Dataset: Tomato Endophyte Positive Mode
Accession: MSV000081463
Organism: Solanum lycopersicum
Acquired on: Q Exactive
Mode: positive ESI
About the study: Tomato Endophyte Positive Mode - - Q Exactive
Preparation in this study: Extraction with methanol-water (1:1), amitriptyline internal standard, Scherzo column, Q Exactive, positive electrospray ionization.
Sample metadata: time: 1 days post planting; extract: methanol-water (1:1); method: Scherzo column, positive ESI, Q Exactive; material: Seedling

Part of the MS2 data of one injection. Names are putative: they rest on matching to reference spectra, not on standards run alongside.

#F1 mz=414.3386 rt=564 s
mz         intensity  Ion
70.0654    42         C4H8N+
81.0700    15         C6H9+
91.0542    10         C7H7+
93.0699    21         C7H9+
95.0855    20         C7H11+
105.0699   24         C8H9+
107.0855   20         C8H11+
109.1011   12         C8H13+
114.0914   23         C6H12NO+
119.0856   17         C9H11+
121.0648   13         C8H9O+
121.1012   14         C9H13+
123.0803   13         C8H11O+
124.1121   37         C8H14N+
126.1277   53         C8H16N+
133.1011   11         C10H13+
142.1227   61         C8H16NO+
145.1010   10         C11H13+
147.1170   12         C11H15+
149.1326   23         C11H17+
159.1169   17         C12H15+
161.0963   10         C11H13O+
161.1325   223        C12H17+
213.1638   15         C16H21+
253.1949   26         C19H25+
271.2053   91         C19H27O+
396.3263   139        C27H42NO+ loss of H2O
414.3373   1000       C27H44NO2+ precursor
Annotation: Ion C27H44NO2+, likely [M+H]+ of C27H43NO2; structure open. Class: Steroids and steroid derivatives.

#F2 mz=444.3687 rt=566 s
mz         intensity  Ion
71.0858    29
74.0603    30
84.0810    21
85.0524    21
86.0601    33
88.1122    45         C5H14N+
93.0698    20
95.0855    66         C7H11+
98.0600    22
109.1012   27
111.0804   23
126.1278   59         C8H16N+
130.1227   107        C7H16NO+
144.1383   30
151.0754   27
154.1227   114        C9H16NO+
161.0959   17
172.1333   213        C9H18NO2+
182.1905   57         C12H24N+
198.1490   61         C11H20NO2+
200.2010   1000       C12H26NO+
216.1596   68         C11H22NO3+
274.2010   17
293.2108   32
319.2255   22
352.3211   20
426.3611   27
444.3685   181        C25H50NO5+ precursor
Annotation: Tentative composition C25H50NO5+.

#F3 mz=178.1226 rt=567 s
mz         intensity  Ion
88.0216    11
91.0543    393        C7H7+ loss of C4H9NO
95.0490    10
118.0367   17
119.0492   759        C8H7O+ loss of C3H9N
122.0600   8
135.0312   12
146.0317   46
150.0547   56
178.1227   1000       C11H16NO+ precursor
Annotation: Ion formula C11H16NO+; adduct and structure open.
Structure candidates for C11H16NO [M]+, most likely first: 0.12 [(E)-2-(4-hydroxyphenyl)ethenyl]-trimethylazanium, C[N+](C)(C)C=Cc1ccc(O)cc1 | 0.10 trimethyl(phenacyl)azanium, C[N+](C)(C)CC(=O)c1ccccc1 | 0.06 trimethyl-(4-methylbenzoyl)azanium, Cc1ccc(C(=O)[N+](C)(C)C)cc1 | 0.05 (2-formylphenyl)methyl-trimethylazanium, C[N+](C)(C)Cc1ccccc1C=O | 0.67 something else

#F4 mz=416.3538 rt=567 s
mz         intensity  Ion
70.0655    47         C4H8N+
81.0701    20         C6H9+
93.0700    15         C7H9+
95.0856    28         C7H11+
103.0389   12
105.0701   22         C8H9+
107.0855   26         C8H11+
109.1012   20         C8H13+
114.0917   14         C6H12NO+
119.0856   18         C9H11+
121.1012   17         C9H13+
124.1121   26         C8H14N+
126.1277   70         C8H16N+
133.1012   20         C10H13+
135.1169   18         C10H15+
144.1384   195
145.1013   19         C11H13+
147.1169   46         C11H15+
158.1540   13
159.1169   34         C12H15+
161.1326   200        C12H17+
163.1118   11         C11H15O+
173.1323   19         C13H17+
199.1474   11         C15H19+
255.2107   94         C19H27+
273.2211   78         C19H29O+
398.3425   114        C27H44NO+ loss of H2O
416.3528   1000       C27H46NO2+ precursor
Annotation: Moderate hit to Tomatidine, CC1CCC2(NC1)OC1CC3C4CCC5CC(O)CCC5(C)C4CCC3(C)C1C2C; C27H45NO2 as [M+H]+. The formula is firmer than the structure. Compound class: Lipids and lipid-like molecules / Steroids and steroid derivatives.

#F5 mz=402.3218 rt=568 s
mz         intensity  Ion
70.0654    10
71.0495    47         C4H7O+
93.0700    14
95.0856    203        C7H11+
99.0802    11
109.1013   39
112.1121   40
113.0962   42         C7H13O+
119.0857   15
128.1435   15
130.1227   1000       C7H16NO+
137.0962   19
154.1227   206        C9H16NO+
173.1177   15
192.1386   22
229.1793   14
238.1801   45
255.1956   10
292.2271   30
310.2729   31
320.2560   11
321.2426   23
338.2688   100        C20H36NO3+ loss of C2H8O2
356.2793   20
366.3014   13
384.3108   81         C22H42NO4+ loss of H2O
402.3247   20         C22H44NO5+ precursor
Annotation: Ion C22H44NO5+, likely [M+H]+ of C22H43NO5; structure open.

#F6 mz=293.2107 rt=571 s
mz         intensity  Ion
71.0858    72         C5H11+
79.0544    90         C6H7+
81.0337    123        C5H5O+
81.0701    99         C6H9+
91.0543    72         C7H7+
93.0700    92         C7H9+
95.0491    154        C6H7O+
95.0856    121        C7H11+
99.0805    88         C6H11O+
105.0700   58         C8H9+
107.0855   99         C8H11+
109.0646   44         C7H9O+
109.1012   51         C8H13+
119.0855   52         C9H11+
121.1012   43         C9H13+
123.0805   46         C8H11O+
131.0856   40         C10H11+
133.1012   51         C10H13+
137.0962   40
147.0441   164
149.0962   36         C10H13O+
151.1119   1000       C10H15O+
159.1169   52         C12H15+
161.0963   36
177.1275   107        C12H17O+
229.0755   40
275.1999   153        C18H27O2+ loss of H2O
293.2105   316        C18H29O3+ precursor
Annotation: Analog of FA 18:3;O; mass difference -2.0157, -H2. So [M+H]+ of C18H28O3. The link is tentative.

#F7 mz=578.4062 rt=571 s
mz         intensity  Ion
70.0655    52         C4H8N+
73.0287    15         C3H5O2+
79.0546    13         C6H7+
81.0701    26         C6H9+
85.0286    40         C4H5O2+
91.0391    44         C3H7O3+
93.0700    20         C7H9+
95.0855    19         C7H11+
97.0286    34         C5H5O2+
105.0700   32         C8H9+
107.0855   31         C8H11+
109.1012   27         C8H13+
114.0914   25         C6H12NO+
119.0855   19         C9H11+
121.1012   16         C9H13+
124.1123   29         C8H14N+
126.1277   40         C8H16N+
133.1014   28         C10H13+
135.1169   17         C10H15+
145.1012   32         C11H13+
147.1169   62         C11H15+
159.1171   42         C12H15+
161.1327   153        C12H17+
173.1328   26         C13H17+
255.2107   130        C19H27+
273.2223   14         C19H29O+
560.3942   92         C33H54NO6+ loss of H2O
578.4052   1000       C33H56NO7+ precursor
Annotation: Ion formula C33H56NO7+; adduct and structure open.

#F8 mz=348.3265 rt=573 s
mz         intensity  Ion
84.0809    20
91.0543    451        C7H7+
117.0700   37         C9H9+
119.0857   888        C9H11+
136.0619   31
228.2322   112        C14H30NO+
230.2488   13
240.2678   19
256.2636   111        C16H34NO+ loss of C7H8
330.2426   62
348.3265   1000       C23H42NO+ precursor
Annotation: Ion formula C23H42NO+; adduct and structure open.

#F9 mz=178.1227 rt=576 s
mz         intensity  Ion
88.0216    8
91.0543    404        C7H7+ loss of C4H9NO
95.0492    12
105.0700   8
119.0492   780        C8H7O+ loss of C3H9N
122.0599   10
135.0314   10
146.0316   11
150.0549   56
178.1227   1000       C11H16NO+ precursor
Annotation: Ion formula C11H16NO+; adduct and structure open.
Structure candidates for C11H16NO [M]+, most likely first: 0.12 [(E)-2-(4-hydroxyphenyl)ethenyl]-trimethylazanium, C[N+](C)(C)C=Cc1ccc(O)cc1 | 0.10 trimethyl(phenacyl)azanium, C[N+](C)(C)CC(=O)c1ccccc1 | 0.06 trimethyl-(4-methylbenzoyl)azanium, Cc1ccc(C(=O)[N+](C)(C)C)cc1 | 0.05 (2-formylphenyl)methyl-trimethylazanium, C[N+](C)(C)Cc1ccccc1C=O | 0.67 something else

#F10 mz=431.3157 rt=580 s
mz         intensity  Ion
79.0546    22
81.0701    34
91.0542    20
93.0700    28
95.0855    43         C7H11+
101.0598   43         C5H9O2+
105.0699   67         C8H9+
107.0856   57         C8H11+
109.1012   27
119.0856   43         C9H11+
121.1012   35
131.0855   24
133.1012   41         C10H13+
135.1167   39
145.1013   53         C11H13+
147.1169   116        C11H15+
149.1327   18
158.1541   129
159.1170   85         C12H15+
159.1577   40
161.1326   606        C12H17+
163.1117   27
173.1326   46         C13H17+
185.1328   16
199.1484   26
255.2106   314        C19H27+
273.2210   1000       C19H29O+
431.3166   102        C27H43O4+ precursor
Annotation: Ion C27H43O4+, likely [M+H]+ of C27H42O4; structure open. Class: Steroids and steroid derivatives.

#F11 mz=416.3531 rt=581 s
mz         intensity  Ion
70.0655    37         C4H8N+
81.0700    22         C6H9+
93.0697    13         C7H9+
95.0856    21         C7H11+
105.0698   29         C8H9+
107.0856   22         C8H11+
109.1014   20         C8H13+
114.0914   15         C6H12NO+
119.0855   18         C9H11+
121.1014   14         C9H13+
124.1122   21         C8H14N+
126.1278   34         C8H16N+
130.1227   14
131.0858   11         C10H11+
133.1011   16         C10H13+
135.1171   15         C10H15+
144.1384   33
145.1011   21         C11H13+
147.1169   37         C11H15+
149.1328   11         C11H17+
159.1170   28         C12H15+
161.1326   174        C12H17+
167.9937   10
173.1324   21         C13H17+
255.2105   85         C19H27+
273.2210   77         C19H29O+
398.3428   115        C27H44NO+ loss of H2O
416.3529   1000       C27H46NO2+ precursor
Annotation: Putatively Tomatidine (C27H45NO2, [M+H]+): CC1CCC2(NC1)OC1CC3C4CCC5CC(O)CCC5(C)C4CCC3(C)C1C2C

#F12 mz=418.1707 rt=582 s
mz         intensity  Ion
71.0494    30         C4H7O+
73.0287    53         C3H5O2+
81.0337    178        C5H5O+
85.0285    1000       C4H5O2+
87.0078    369        C3H3O3+
97.0285    328        C5H5O2+
99.0441    161        C5H7O2+
105.0183   648        C3H5O4+
107.0492   60
108.0444   40         C6H6NO+
109.0285   352        C6H5O2+
117.0186   24         C4H5O4+
126.0550   22         C6H8NO2+
127.0390   757        C6H7O3+
129.0183   44         C5H5O4+
135.0442   27         C8H7O2+
135.0805   68         C9H11O+
145.0496   278        C6H9O4+
147.0287   29         C5H7O5+
149.0962   23         C10H13O+
159.0290   206        C6H7O5+
177.0910   51         C11H13O2+
189.0394   41         C7H9O6+
213.0399   38         C9H9O6+
231.0502   210        C9H11O7+
243.1020   36
249.0603   36
261.1120   59
Annotation: Level 3: related to the [M+NH4]+ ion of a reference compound, Cc1cc(OC2OC(COC(=O)CC(=O)O)C(O)C(O)C2O)c(C(C)C)cc1O, with -CH2 (-14.0157 Da). Likely C18H24O10, observed as [M+NH4]+. Likely change: one CH2 fewer (demethylated form or lower homolog). The link is tentative.

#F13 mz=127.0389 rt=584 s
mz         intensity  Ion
71.0494    311        C4H7O+ loss of C2O2
79.0545    17
81.0337    853        C5H5O+ loss of CH2O2
81.0700    90
83.0128    39         C4H3O2+ loss of C2H4O
84.0445    20
85.0285    55         C4H5O2+ loss of C2H2O
85.0650    20
97.0285    118        C5H5O2+ loss of CH2O
98.9842    543
99.0441    327        C5H7O2+ loss of CO
109.0285   406        C6H5O2+ loss of H2O
109.0646   21
109.1012   59
110.0237   60
116.9719   14
116.9949   15
121.9937   44
127.0391   1000       C6H7O3+ precursor
Annotation: Ion formula C6H7O3+; adduct and structure open. Possibly formed in the source.

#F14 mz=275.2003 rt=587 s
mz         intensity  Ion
79.0544    116        C6H7+
81.0700    167        C6H9+
83.0857    53         C6H11+
91.0543    239        C7H7+
93.0700    147        C7H9+
95.0856    117        C7H11+
105.0699   389        C8H9+
107.0856   137        C8H11+
109.0649   50         C7H9O+
109.1012   57         C8H13+
117.0699   71         C9H9+
119.0856   295        C9H11+
121.1014   74         C9H13+
131.0856   116        C10H11+
133.1013   382        C10H13+
135.1166   38         C10H15+
137.0963   46         C9H13O+
145.1012   145        C11H13+
147.1169   225        C11H15+
149.0963   66         C10H13O+
159.1168   95         C12H15+
161.1327   68         C12H17+
163.1117   54         C11H15O+
173.1326   54         C13H17+
229.1958   40         C17H25+ loss of CH2O2
239.1798   88         C18H23+ loss of 2 H2O
257.1900   112        C18H25O+ loss of H2O
275.2003   1000       C18H27O2+ precursor
Annotation: Ion formula C18H27O2+; adduct and structure open.

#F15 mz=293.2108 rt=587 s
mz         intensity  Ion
79.0545    260        C6H7+
81.0701    498        C6H9+
83.0856    137        C6H11+
91.0543    258        C7H7+
93.0700    308        C7H9+
95.0492    187        C6H7O+
95.0856    260        C7H11+
97.0649    111        C6H9O+
97.1013    127        C7H13+
105.0699   301        C8H9+
107.0856   385        C8H11+
109.0650   145        C7H9O+
109.1013   139        C8H13+
119.0856   255        C9H11+
121.1013   177        C9H13+
123.0804   112        C8H11O+
131.0856   166        C10H11+
133.1013   224        C10H13+
135.1168   117        C10H15+
145.1012   174        C11H13+
147.0441   127        C9H7O2+
147.1170   178        C11H15+
149.0964   176        C10H13O+
151.1119   418        C10H15O+
163.1116   115        C11H15O+
257.1899   163        C18H25O+ loss of 2 H2O
275.2003   1000       C18H27O2+ loss of H2O
293.2104   516        C18H29O3+ precursor
Annotation: Ion formula C18H29O3+; adduct and structure open.
Structure candidates for C18H28O3 [M+H]+, most likely first: 0.10 FA 18:4+1O, CCC=CCC1C(=O)C=CC1CCCCCCCC(=O)O | 0.90 something else

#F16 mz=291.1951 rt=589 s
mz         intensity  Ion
79.0545    220        C6H7+
81.0701    283        C6H9+
91.0543    227        C7H7+
93.0700    341        C7H9+
95.0493    128        C6H7O+
95.0856    161        C7H11+
105.0700   235        C8H9+
107.0492   441        C7H7O+
107.0856   256        C8H11+
109.0649   179        C7H9O+
117.0697   115        C9H9+
119.0856   250        C9H11+
121.0647   115        C8H9O+
121.1012   226        C9H13+
131.0855   167        C10H11+
133.1012   170        C10H13+
135.0804   252        C9H11O+
145.1014   206        C11H13+
147.0807   158        C10H11O+
149.0964   322        C10H13O+
157.1014   104        C12H13+
161.0960   121        C11H13O+
167.1069   277        C10H15O2+
171.1165   102        C13H15+
233.1538   178        C15H21O2+ loss of C3H6O
255.1746   110        C18H23O+ loss of 2 H2O
273.1849   546        C18H25O2+ loss of H2O
291.1952   1000       C18H27O3+ precursor
Annotation: Ion formula C18H27O3+; adduct and structure open.

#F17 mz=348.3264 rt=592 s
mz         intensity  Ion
91.0543    20
93.0700    49         C7H9+
115.0543   31         C9H7+
117.0699   245        C9H9+
119.0857   7
135.0805   554        C9H11O+
147.0801   7
148.0837   9
173.1177   7
212.2373   231        C14H30N+
214.2529   65         C14H32N+
348.3264   1000       C23H42NO+ precursor
Annotation: Ion formula C23H42NO+; adduct and structure open. Class: Benzene and substituted derivatives.

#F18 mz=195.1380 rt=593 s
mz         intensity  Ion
79.0544    342        C6H7+
81.0337    138        C5H5O+
81.0701    1000       C6H9+
83.0493    124        C5H7O+
83.0857    114        C6H11+
85.0649    74         C5H9O+
91.0543    356        C7H7+
93.0699    693        C7H9+
95.0492    98         C6H7O+
95.0856    435        C7H11+
97.0648    145        C6H9O+ loss of C6H10O
105.0700   116        C8H9+ loss of C4H10O2
107.0856   364        C8H11+ loss of C4H8O2
109.1012   90         C8H13+ loss of C4H6O2
111.0805   103        C7H11O+ loss of C5H8O
117.0699   169        C9H9+ loss of C3H10O2
119.0855   72         C9H11+ loss of C3H8O2
121.0649   101        C8H9O+ loss of C4H10O
121.1012   269        C9H13+ loss of C3H6O2
131.0856   184        C10H11+ loss of C2H8O2
133.1013   372        C10H13+ loss of C2H6O2
135.1169   619        C10H15+ loss of C2H4O2
137.0962   257        C9H13O+ loss of C3H6O
149.1326   313        C11H17+ loss of CH2O2
153.0911   110        C9H13O2+ loss of C3H6
159.1170   307        C12H15+ loss of 2 H2O
177.1275   301        C12H17O+ loss of H2O
195.1379   429        C12H19O2+ precursor
Annotation: Ion formula C12H19O2+; adduct and structure open.

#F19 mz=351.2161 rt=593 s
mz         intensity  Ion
79.0544    170        C6H7+
81.0701    244        C6H9+
83.0857    131        C6H11+
85.0648    84         C5H9O+
91.0543    149        C7H7+
93.0699    244        C7H9+
95.0856    165        C7H11+
97.1013    87         C7H13+
105.0700   95         C8H9+
107.0855   155        C8H11+
109.0649   112        C7H9O+
109.1012   420        C8H13+
119.0856   160        C9H11+
125.0962   101        C8H13O+
131.0857   76         C10H11+
135.0806   169        C9H11O+
137.0963   105        C9H13O+
149.0599   485        C9H9O2+
155.1065   90         C9H15O2+
173.1174   272        C9H17O3+
175.0755   83         C11H11O2+
259.1692   112        C17H23O2+ loss of C3H8O3
269.1536   70         C18H21O2+ loss of C2H10O3
287.1642   204        C18H23O3+ loss of C2H8O2
305.1753   183        C18H25O4+ loss of C2H6O
305.2113   113        C19H29O3+ loss of CH2O2
333.2060   105        C20H29O4+ loss of H2O
351.2157   1000       C20H31O5+ precursor
Annotation: Ion formula C20H31O5+; adduct and structure open.

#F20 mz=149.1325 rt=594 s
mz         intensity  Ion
79.0545    260        C6H7+ loss of C5H10
81.0701    590        C6H9+ loss of C5H8
83.0857    45         C6H11+ loss of C5H6
91.0543    60         C7H7+ loss of C4H10
93.0700    563        C7H9+ loss of C4H8
95.0493    30
95.0856    89         C7H11+ loss of C4H6
105.0700   24         C8H9+ loss of C3H8
107.0493   12
107.0856   517        C8H11+ loss of C3H6
109.0647   10
119.0856   7
121.0285   9
121.0651   10
121.1012   200        C9H13+ loss of C2H4
147.1167   11
149.1326   1000       C11H17+ precursor
Annotation: Ion formula C11H17+; adduct and structure open.
